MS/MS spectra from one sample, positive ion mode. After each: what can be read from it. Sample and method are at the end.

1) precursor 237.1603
55.055 [28](C4H7+)  59.050 [4](C3H7O+)  70.066 [3]  72.081 [9](C4H10N+)  83.049 [14](C5H7O+)  84.081 [8](C5H10N+)  86.097 [10](C5H12N+)  87.044 [3](C4H7O2+)  101.060 [60](C5H9O2+)  102.063 [3]
120.081 [7](C8H10N+)  121.065 [6](C8H9O+)  129.103 [5](C6H13N2O+)  137.108 [83](C8H13N2+)  138.111 [7]  152.071 [4](C8H10NO2+ loss of C5H11N)  178.087 [3](C10H12NO2+ loss of C3H9N)  192.067 [3]  192.103 [4](C11H14NO2+ loss of C2H7N)  194.082 [5]
221.093 [3]  237.160 [100](C13H21N2O2+ (precursor))
The ion is C13H21N2O2+. Confidence 0.98. Eluted at 53 s.

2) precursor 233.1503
55.055 [6](C4H7+)  56.050 [9](C3H6N+)  72.081 [78](C4H10N+)  73.085 [18]  74.060 [82](C3H8NO+)  84.045 [11](C4H6NO+)  84.081 [9](C5H10N+)  86.097 [47](C5H12N+)  87.100 [13]  104.053 [13]
120.081 [6](C8H10N+)  127.087 [8](C6H11N2O+)  132.103 [100](C6H14NO2+)  133.077 [11](C8H9N2+)  133.106 [8]  147.048 [10]  156.077 [7]  164.074 [32]  173.129 [28](C8H17N2O2+ loss of C2H4O2)  188.111 [7]
215.140 [7](C10H19N2O3+ loss of H2O)  233.150 [16](C10H21N2O4+ (precursor))
Likely formula C10H20N2O4 ([M+H]+, ion C10H21N2O4+). Likely class: Carboxylic acids and derivatives. Confidence 0.96. Eluted at 59 s.
Chance of each structure for C10H20N2O4 [M+H]+: COC(=O)C(NC(=O)C(N)C(C)O)C(C)C (in silico): 0.23; none of these: 0.77

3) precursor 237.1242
84.081 [3]  86.097 [3]  101.060 [5]  114.055 [3]  120.081 [91](C8H10N+)  121.085 [9]  132.081 [3]  137.108 [6]  142.051 [5]  146.061 [3]
147.069 [3]  148.076 [4]  149.060 [3](C9H9O2+ loss of C3H8N2O)  159.066 [3]  166.087 [100](C9H12NO2+ loss of C3H5NO)  167.090 [10]  191.119 [6](C11H15N2O+ loss of CH2O2)  192.066 [59]  192.103 [6]  193.070 [4]
221.129 [3]  237.124 [7](C12H17N2O3+ (precursor))
[M+H]+ of C12H16N2O3. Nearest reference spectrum Ala-phe, CC(N)C(=O)NC(Cc1ccccc1)C(=O)O; the fit is partial, so an isomer is as likely. Eluted at 61 s.

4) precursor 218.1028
72.081 [47](C4H10N+)  84.081 [20](C5H10N+)  86.097 [41](C5H12N+)  87.044 [24](C4H7O2+)  90.055 [25](C3H8NO2+)  112.076 [100](C6H10NO+)  114.067 [52]  120.081 [88](C8H10N+ loss of CH6O5)  130.087 [28](C6H12NO2+ loss of C3H4O3)  137.097 [27]
140.071 [13](C7H10NO2+ loss of C2H6O3)  141.092 [13](C8H13O2+ loss of CH3NO3)  146.061 [27](C9H8NO+ loss of H8O4)  152.057 [14]  152.082 [18]  155.107 [14]  158.082 [51](C7H12NO3+ loss of C2H4O2)  165.091 [24]  175.120 [18]  176.092 [71](C7H14NO4+ loss of C2H2O)
183.102 [12]  192.066 [24]
Likely formula C9H15NO5 ([M+H]+, ion C9H16NO5+). Confidence 0.99. Eluted at 62 s.

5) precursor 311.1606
60.045 [3](C2H6NO+)  70.066 [7](C4H8N+)  72.045 [2](C3H6NO+)  84.081 [26](C5H10N+)  85.065 [2](C5H9O+)  86.097 [8](C5H12N+)  104.053 [4]  110.097 [2](C7H12N+)  116.071 [2](C5H10NO2+)  126.092 [7](C7H12NO+)
128.107 [2](C7H14NO+)  130.087 [13](C6H12NO2+)  140.071 [27](C7H10NO2+)  141.075 [2]  154.087 [4](C8H12NO2+)  169.134 [3](C9H17N2O+)  172.097 [2](C8H14NO3+)  197.129 [2](C10H17N2O2+)  213.124 [4](C10H17N2O3+ loss of C5H6O2)  224.129 [2](C12H18NO3+ loss of C3H5NO2)
269.150 [6](C13H21N2O4+ loss of C2H2O)  311.161 [100](C15H23N2O5+ (precursor))
Likely formula C15H22N2O5 ([M+H]+, ion C15H23N2O5+). Confidence 0.96. Eluted at 63 s.
Chance of each structure for C15H22N2O5 [M+H]+: COc1cn(CCCCC(NC(C)=O)C(=O)O)c(C)cc1=O (in silico): 0.07; CCc1c(O)c(=O)ccn1CCCCC(NC(C)=O)C(=O)O (in silico): 0.03; none of these: 0.90

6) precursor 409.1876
70.066 [4]  72.081 [4]  84.081 [4](C5H10N+)  86.097 [21](C5H12N+)  120.081 [4](C8H10N+)  129.103 [3]  136.076 [15](C8H10NO+)  144.081 [3]  146.061 [17](C9H8NO+)  159.092 [3]
188.071 [100](C11H10NO2+)  189.075 [12]  199.181 [2]  205.098 [29](C11H13N2O2+)  206.101 [3]  249.160 [8](C14H21N2O2+)  298.101 [2]
The ion is C22H25N4O4+. Confidence 0.98. Eluted at 65 s.
Chance of each structure: Tryptophan, NC(Cc1c[nH]c2ccccc12)C(=O)O as [2M+H]+: 0.30; NCC(=O)NC(Cc1ccccc1)C(=O)NC(Cc1c[nH]c2ccccc12)C(=O)O as [M+H]+: 0.08; none of these: 0.62

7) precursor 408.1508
60.045 [9](C2H6NO+)  72.081 [8](C4H10N+)  84.081 [5](C5H10N+)  86.097 [8](C5H12N+)  120.081 [5](C8H10N+)  122.061 [5](C7H8NO+)  134.061 [12](C8H8NO+)  136.040 [5](C7H6NO2+)  150.055 [17](C8H8NO2+)  151.039 [39](C8H7O3+)
152.071 [4](C8H10NO2+)  178.050 [28](C9H8NO3+)  179.034 [100](C9H7O4+)  180.038 [11]  182.045 [16](C8H8NO4+)  188.071 [10](C11H10NO2+)  196.061 [19](C9H10NO4+)  220.061 [10](C11H10NO4+)  238.071 [19]  280.082 [5](C13H14NO6+)
298.093 [5](C13H16NO7+)  358.114 [18](C15H20NO9+ loss of CH6O2)
The ion is C16H26NO11+. Confidence 0.99. Eluted at 69 s.

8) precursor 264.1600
55.055 [11](C4H7+)  70.066 [6](C4H8N+)  72.081 [7](C4H10N+)  83.049 [6](C5H7O+)  84.081 [6](C5H10N+)  86.097 [40](C5H12N+)  87.100 [5]  101.060 [21](C5H9O2+)  110.072 [5]  120.081 [7](C8H10N+)
121.089 [4]  122.072 [53]  129.103 [4]  144.048 [13]  156.077 [3]  164.075 [4]  164.107 [57](C10H14NO+)  165.111 [6]  175.119 [3]  178.087 [2]
206.118 [3](C12H16NO2+ loss of C3H6O)  264.160 [100](C15H22NO3+ (precursor))
The ion is C15H22NO3+. Confidence 0.93. Eluted at 70 s.

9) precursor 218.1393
56.050 [5](C3H6N+)  69.070 [4](C5H9+)  72.081 [16](C4H10N+)  74.060 [5](C3H8NO+)  84.081 [6](C5H10N+)  86.097 [100](C5H12N+)  87.100 [12]  90.055 [4](C3H8NO2+)  104.071 [7](C4H10NO2+)  109.102 [8](C8H13+)
120.081 [7](C8H10N+ loss of C2H10O4)  137.097 [9](C9H13O+ loss of CH7NO3)  154.087 [4]  154.123 [54](C9H16NO+ loss of CH2O2 + H2O)  155.107 [4]  155.126 [6]  165.055 [11]  165.091 [5](C10H13O2+ loss of 2 H2O + NH3)  172.134 [56](C9H18NO2+ loss of CH2O2)  173.137 [7]
200.129 [7](C10H18NO3+ loss of H2O)  218.139 [6](C10H20NO4+ (precursor))
The ion is C10H20NO4+. Confidence 1.00. Eluted at 77 s.

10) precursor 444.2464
70.066 [100](C4H8N+)  72.081 [74](C4H10N+)  74.060 [11](C3H8NO+)  84.081 [9](C5H10N+)  86.097 [54](C5H12N+)  116.071 [17](C5H10NO2+)  129.103 [7](C6H13N2O+)  147.113 [7](C6H15N2O2+)  148.061 [13](C5H10NO4+)  167.082 [15](C8H11N2O2+)
171.150 [24](C9H19N2O+)  184.109 [10](C8H14N3O2+)  199.145 [22](C10H19N2O2+)  212.104 [46](C9H14N3O3+)  215.139 [12](C10H19N2O3+)  216.098 [10](C8H14N3O4+)  218.114 [7](C8H16N3O4+)  229.155 [10](C11H21N2O3+)  247.129 [22](C10H19N2O5+)  313.151 [12](C13H21N4O5+)
329.183 [8](C14H25N4O5+)  444.247 [9](C19H34N5O7+ (precursor))
Likely formula C19H33N5O7 ([M+H]+, ion C19H34N5O7+). Confidence 0.98. Eluted at 78 s.

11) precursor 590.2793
83.061 [24](C4H7N2+)  84.045 [28](C4H6NO+)  86.097 [68](C5H12N+)  101.071 [41](C4H9N2O+)  126.056 [38](C6H8NO2+)  127.051 [35](C5H7N2O2+)  132.103 [42](C6H14NO2+)  145.061 [27](C5H9N2O3+)  170.093 [60](C7H12N3O2+)  171.077 [57](C7H11N2O3+)
173.056 [22](C6H9N2O4+)  181.061 [56](C8H9N2O3+)  188.104 [28](C7H14N3O3+)  198.088 [69](C8H12N3O3+)  199.072 [52]  203.140 [42](C9H19N2O3+)  216.098 [41](C8H14N3O4+)  260.088 [35](C9H14N3O6+)  325.115 [37]  370.136 [45]
371.120 [100](C14H19N4O8+)  442.156 [26](C12H24N7O11+)
Likely formula C23H39N7O11 ([M+H]+, ion C23H40N7O11+). Confidence 0.99. Eluted at 79 s.

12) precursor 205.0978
67.055 [5](C5H7+)  72.081 [7]  86.097 [8]  91.054 [7](C7H7+)  105.070 [10](C8H9+)  110.072 [5]  118.066 [11](C8H8N+ loss of C3H5NO2)  119.086 [21](C9H11+ loss of C2H2N2O2)  120.081 [7](C8H10N+ loss of C3H3NO2)  129.070 [8](C10H9+ loss of CH4N2O2)
132.081 [5](C9H10N+ loss of C2H3NO2)  143.086 [13]  144.081 [13](C10H10N+ loss of CH3NO2)  146.061 [71](C9H8NO+ loss of C2H5NO)  147.064 [8]  147.081 [36](C10H11O+ loss of CH2N2O)  159.092 [7](C10H11N2+ loss of CH2O2)  161.096 [6]  178.050 [12]  188.071 [100](C11H10NO2+ loss of NH3)
189.075 [12]  189.092 [5]
The ion is C11H13N2O2+. May be an in-source fragment. Confidence 1.00. Eluted at 85 s.

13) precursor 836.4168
70.066 [28](C4H8N+)  84.081 [9](C5H10N+)  86.097 [100](C5H12N+)  87.056 [5](C3H7N2O+)  87.100 [5]  129.103 [30](C6H13N2O+)  130.087 [6](C6H12NO2+)  136.076 [19](C8H10NO+)  147.113 [9](C6H15N2O2+)  171.077 [4]
183.150 [17](C10H19N2O+)  185.093 [21](C8H13N2O3+)  196.061 [10](C9H10NO4+)  209.093 [5](C10H13N2O3+)  211.145 [7](C11H19N2O2+)  213.088 [26](C9H13N2O4+)  226.119 [8](C10H16N3O3+)  244.130 [4](C10H18N3O4+)  261.156 [7](C10H21N4O4+)  308.161 [6](C15H22N3O4+)
326.171 [12](C15H24N3O5+)  348.188 [10](C13H26N5O6+)
Likely formula C37H57N9O13 ([M+H]+, ion C37H58N9O13+). Likely class: Polypeptides. Confidence 0.92. Eluted at 89 s.
Chance of each structure for C37H57N9O13 [M+H]+: CCC(C)C(NC(=O)C1CCCN1C(=O)C(N)CC(=O)O)C(=O)NC(Cc1ccc(O)cc1)C(=O)NC(CO)C(=O)NC(CC(N)=O)C(=O)NC(CCCCN)C(=O)O (in silico): 0.10; none of these: 0.90

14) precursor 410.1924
70.066 [14](C4H8N+)  72.081 [100](C4H10N+)  84.045 [11](C4H6NO+)  84.081 [14](C5H10N+)  86.097 [25](C5H12N+)  102.055 [21](C4H8NO2+)  110.072 [7](C5H8N3+)  114.067 [5](C4H8N3O+)  120.081 [8](C8H10N+)  126.056 [7](C6H8NO2+)
129.103 [7](C6H13N2O+)  130.087 [6](C6H12NO2+)  136.076 [19](C8H10NO+)  165.055 [7](C9H9O3+)  182.082 [17](C9H12NO3+)  183.114 [6](C9H15N2O2+)  201.124 [53](C9H17N2O3+)  202.128 [5]  229.119 [33](C10H17N2O4+)  247.108 [8](C13H15N2O3+)
265.155 [11](C14H21N2O3+)  293.114 [11](C14H17N2O5+)
Likely formula C19H27N3O7 ([M+H]+, ion C19H28N3O7+). Confidence 0.98. Eluted at 89 s.
Chance of each structure for C19H27N3O7 [M+H]+: Val-Glu-Tyr, CC(C)C(N)C(=O)NC(CCC(=O)O)C(=O)NC(Cc1ccc(O)cc1)C(=O)O: 0.48; Glu-Val-Tyr, CC(C)C(NC(=O)C(N)CCC(=O)O)C(=O)NC(Cc1ccc(O)cc1)C(=O)O: 0.08; none of these: 0.44

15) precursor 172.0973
59.050 [4](C3H7O+)  68.050 [5](C4H6N+)  70.066 [6](C4H8N+)  72.045 [4]  72.081 [7](C4H10N+)  81.070 [5](C6H9+ loss of C2H5NO3)  84.045 [6](C4H6NO+ loss of C4H8O2)  84.081 [6](C5H10N+ loss of C3H4O3)  86.097 [31](C5H12N+ loss of C3H2O3)  98.097 [5](C6H12N+ loss of C2H2O3)
108.081 [5](C7H10N+ loss of CH2O2 + H2O)  122.020 [5]  126.092 [100](C7H12NO+ loss of CH2O2)  127.095 [7]  132.103 [9]  146.061 [11]  148.977 [10]  149.941 [4]  150.015 [7]  154.087 [10](C8H12NO2+ loss of H2O)
156.102 [5]  172.097 [38](C8H14NO3+ (precursor))
Likely formula C8H13NO3 ([M+H]+, ion C8H14NO3+). Confidence 0.92. Eluted at 91 s.

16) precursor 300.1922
70.066 [50](C4H8N+)  72.081 [8](C4H10N+)  84.081 [9](C5H10N+)  86.097 [80](C5H12N+)  87.100 [3]  114.067 [7]  116.071 [100](C5H10NO2+)  117.074 [6]  129.103 [5](C6H13N2O+)  130.087 [4](C6H12NO2+)
141.103 [12](C7H13N2O+)  147.113 [4](C6H15N2O2+)  157.134 [44](C8H17N2O+)  158.137 [4]  169.098 [12]  185.129 [10]  185.166 [4]  199.181 [7]  200.140 [3](C9H18N3O2+)  203.140 [3](C9H19N2O3+ loss of C5H7NO)
255.171 [3]  300.192 [6](C14H26N3O4+ (precursor))
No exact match. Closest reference: Leucylproline, CC(C)CC(N)C(=O)N1CCCC1C(=O)O ([M+H]+ 229.1547), shifted by +71.0371 (+C3H5NO). Formula C14H25N3O4, [M+H]+. The scaffold is a hypothesis. Eluted at 96 s.

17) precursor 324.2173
70.066 [40](C4H8N+)  72.081 [14](C4H10N+)  84.081 [17](C5H10N+)  86.097 [32](C5H12N+)  101.060 [6](C5H9O2+)  110.072 [6]  116.071 [9](C5H10NO2+)  120.081 [11](C8H10N+)  123.117 [5](C9H15+)  129.103 [8]
130.087 [10](C6H12NO2+)  136.076 [9](C8H10NO+)  147.048 [6]  147.113 [6]  183.150 [15]  199.072 [7]  211.145 [9]  213.124 [12]  248.165 [7](C15H22NO2+ loss of C3H8O2)  306.207 [44](C18H28NO3+ loss of H2O)
307.210 [8]  324.217 [100](C18H30NO4+ (precursor))
Likely formula C18H29NO4 ([M+H]+, ion C18H30NO4+). Confidence 0.72. Eluted at 96 s.

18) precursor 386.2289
70.066 [34](C4H8N+)  72.081 [18](C4H10N+)  74.060 [5](C3H8NO+)  84.045 [6](C4H6NO+)  84.081 [15](C5H10N+)  86.097 [41](C5H12N+)  95.061 [7](C5H7N2+)  110.072 [47](C5H8N3+)  112.087 [6](C5H10N3+)  114.067 [12](C4H8N3O+)
116.071 [6](C5H10NO2+)  120.081 [5](C8H10N+)  129.103 [11](C6H13N2O+)  130.087 [8](C6H12NO2+)  143.118 [7](C7H15N2O+)  147.113 [5](C6H15N2O2+)  156.077 [21](C6H10N3O2+)  175.119 [5]  229.155 [11](C11H21N2O3+)  340.224 [24](C17H30N3O4+ loss of CH2O2)
341.227 [5]  386.229 [100](C18H32N3O6+ (precursor))
Likely formula C18H31N3O6 ([M+H]+, ion C18H32N3O6+). Confidence 0.84. Eluted at 97 s.

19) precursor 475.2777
70.066 [20](C4H8N+)  72.081 [50](C4H10N+)  74.060 [8](C3H8NO+)  84.045 [8](C4H6NO+)  84.081 [15](C5H10N+)  86.097 [100](C5H12N+)  87.100 [6]  102.055 [6](C4H8NO2+)  110.072 [13](C5H8N3+)  129.103 [12](C6H13N2O+)
130.087 [7](C6H12NO2+)  136.076 [9](C8H10NO+)  147.113 [5](C6H15N2O2+)  148.061 [8](C5H10NO4+)  156.077 [6](C6H10N3O2+)  199.181 [20](C11H23N2O+)  201.124 [10](C9H17N2O3+)  215.139 [6](C10H19N2O3+)  227.176 [10](C12H23N2O2+)  229.119 [7](C10H17N2O4+)
231.098 [16](C9H15N2O5+)  249.109 [13](C9H17N2O6+)
The ion is C21H39N4O8+. Confidence 1.00. Eluted at 101 s.

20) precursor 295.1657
55.055 [6](C4H7+)  59.050 [1]  70.065 [1]  72.081 [1]  83.049 [3](C5H7O+)  84.081 [2](C5H10N+)  86.097 [5](C5H12N+)  91.054 [1]  95.061 [3](C5H7N2+)  101.060 [10](C5H9O2+)
119.050 [2](C8H7O+)  120.081 [2](C8H10N+)  130.087 [1](C6H12NO2+)  133.077 [4](C8H9N2+)  134.082 [1]  136.076 [32](C8H10NO+)  137.080 [3]  162.041 [2]  177.103 [2](C10H13N2O+)  195.114 [32](C10H15N2O2+)
196.117 [4]  295.166 [100](C15H23N2O4+ (precursor))
The ion is C15H23N2O4+. Confidence 1.00. Eluted at 102 s.

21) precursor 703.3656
60.045 [5](C2H6NO+)  70.066 [13](C4H8N+)  72.081 [13](C4H10N+)  84.045 [6](C4H6NO+)  84.081 [6](C5H10N+)  86.097 [100](C5H12N+)  87.100 [5]  101.071 [7](C4H9N2O+)  110.072 [7](C5H8N3+)  116.071 [4](C5H10NO2+)
129.103 [5](C6H13N2O+)  131.119 [26](C6H15N2O+)  132.103 [6](C6H14NO2+)  145.061 [11](C5H9N2O3+)  157.134 [5](C8H17N2O+)  201.124 [5](C9H17N2O3+)  203.140 [5](C9H19N2O3+)  208.098 [6](C11H14NO3+)  225.124 [9](C11H17N2O3+)  242.150 [17](C11H20N3O3+)
260.088 [23](C9H14N3O6+)  331.125 [11]
Likely formula C29H50N8O12 ([M+H]+, ion C29H51N8O12+). Confidence 0.91. Eluted at 117 s.

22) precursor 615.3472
70.066 [18](C4H8N+)  72.081 [13](C4H10N+)  83.061 [19](C4H7N2+)  84.045 [71](C4H6NO+)  86.097 [97](C5H12N+)  101.071 [100](C4H9N2O+)  129.066 [22](C5H9N2O2+)  132.103 [17](C6H14NO2+)  181.061 [15](C8H9N2O3+)  196.145 [54](C10H18N3O+)
197.129 [62](C10H17N2O2+)  214.156 [29](C10H20N3O2+)  224.140 [30](C11H18N3O2+)  225.124 [23](C11H17N2O3+)  226.083 [19](C9H12N3O4+)  242.150 [23](C11H20N3O3+)  244.093 [12](C9H14N3O5+)  246.145 [13](C10H20N3O4+)  294.145 [16](C14H20N3O4+)  353.183 [21]
356.194 [17]  370.209 [12]
Likely formula C26H46N8O9 ([M+H]+, ion C26H47N8O9+). Confidence 0.99. Eluted at 121 s.

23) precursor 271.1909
69.071 [14](C5H9+)  81.070 [34](C6H9+)  86.097 [24]  93.070 [20](C7H9+)  95.086 [72](C7H11+)  105.070 [14](C8H9+)  107.086 [49](C8H11+)  109.102 [31](C8H13+)  119.086 [37](C9H11+)  121.102 [20]
123.117 [21](C9H15+)  133.102 [24](C10H13+)  135.117 [20](C10H15+)  163.148 [16](C12H19+)  173.133 [27](C13H17+ loss of C2H10O4)  175.149 [30](C13H19+ loss of C2H8O4)  191.144 [13](C13H19O+ loss of C2H8O3)  217.159 [27](C15H21O+ loss of 3 H2O)  223.170 [83](C14H23O2+ loss of CH4O2)  224.173 [14]
235.170 [100](C15H23O2+ loss of 2 H2O)  236.173 [18]
Level 4: C15H26O4 | [M+H]+. Eluted at 129 s.

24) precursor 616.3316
70.066 [25](C4H8N+)  72.081 [14](C4H10N+)  83.061 [12](C4H7N2+)  84.045 [38](C4H6NO+)  86.097 [100](C5H12N+)  101.071 [12](C4H9N2O+)  102.055 [41](C4H8NO2+)  116.071 [10](C5H10NO2+)  129.066 [14](C5H9N2O2+)  132.103 [12](C6H14NO2+)
141.067 [10](C6H9N2O2+)  157.134 [9](C8H17N2O+)  196.145 [39](C10H18N3O+)  197.129 [55](C10H17N2O2+)  214.156 [25](C10H20N3O2+)  224.140 [17](C11H18N3O2+)  225.124 [24](C11H17N2O3+)  226.083 [11](C9H12N3O4+)  229.119 [10](C10H17N2O4+)  242.150 [19](C11H20N3O3+)
294.145 [11](C14H20N3O4+)  371.193 [11]
Likely formula C26H45N7O10 ([M+H]+, ion C26H46N7O10+). Confidence 0.98. Eluted at 129 s.

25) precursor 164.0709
82.014 [4]  100.025 [25]  101.025 [4]  102.022 [1]  103.054 [2]  107.049 [1]  118.035 [9]  119.050 [1]  120.081 [55](C8H10N+ loss of CO2)  122.061 [8](C7H8NO+ loss of C2H2O)
123.041 [2]  123.045 [3](C7H7O2+ loss of C2H3N)  124.040 [2]  131.050 [2]  136.076 [2]  146.061 [2]  164.071 [100](C9H10NO2+ (precursor))
The ion is C9H10NO2+. Confidence 0.99. Eluted at 132 s.
Chance of each structure: Tyrosine, NC(Cc1ccc(O)cc1)C(=O)O as [M+H-H2O]+: 0.07; 7-Hydroxy-3,4-dihydrocarbostyril, O=C1CCc2ccc(O)cc2N1 as [M+H]+: 0.04; none of these: 0.89

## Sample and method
Species: Mus musculus
Instrument: Q-Exactive
Study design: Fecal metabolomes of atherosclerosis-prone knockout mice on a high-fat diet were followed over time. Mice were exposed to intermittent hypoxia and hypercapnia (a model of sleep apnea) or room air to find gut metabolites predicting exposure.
Sample: material: feces
Title: assorted dataset
